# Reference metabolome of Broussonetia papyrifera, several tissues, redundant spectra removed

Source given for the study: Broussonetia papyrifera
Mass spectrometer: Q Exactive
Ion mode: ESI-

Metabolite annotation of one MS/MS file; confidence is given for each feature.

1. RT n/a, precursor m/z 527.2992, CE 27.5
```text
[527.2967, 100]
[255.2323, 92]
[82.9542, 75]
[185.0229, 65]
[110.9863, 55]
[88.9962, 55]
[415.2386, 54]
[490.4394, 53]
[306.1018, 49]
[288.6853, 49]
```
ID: No annotation.

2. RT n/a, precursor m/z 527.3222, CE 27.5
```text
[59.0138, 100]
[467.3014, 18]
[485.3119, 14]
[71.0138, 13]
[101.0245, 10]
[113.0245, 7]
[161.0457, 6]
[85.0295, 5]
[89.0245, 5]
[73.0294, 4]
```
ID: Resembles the [M+HCOO]- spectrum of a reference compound (CC1(O)CC23CCC4C(C)(C)C(OC5OC(CO)C(O)C(O)C5O)CCC4(C)C2CCC1C3, m/z 513.3069); the precursor differs by +CH2. That gives C27H46O7 ([M+HCOO]-). Reads as one more CH2 (methylated form or homolog). The scaffold is a hypothesis.

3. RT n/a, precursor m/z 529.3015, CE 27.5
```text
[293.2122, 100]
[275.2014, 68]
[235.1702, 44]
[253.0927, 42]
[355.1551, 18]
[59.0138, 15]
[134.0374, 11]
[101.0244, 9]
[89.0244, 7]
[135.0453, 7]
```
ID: The ion is C27H45O10-. Likely class: Fatty Acyls.
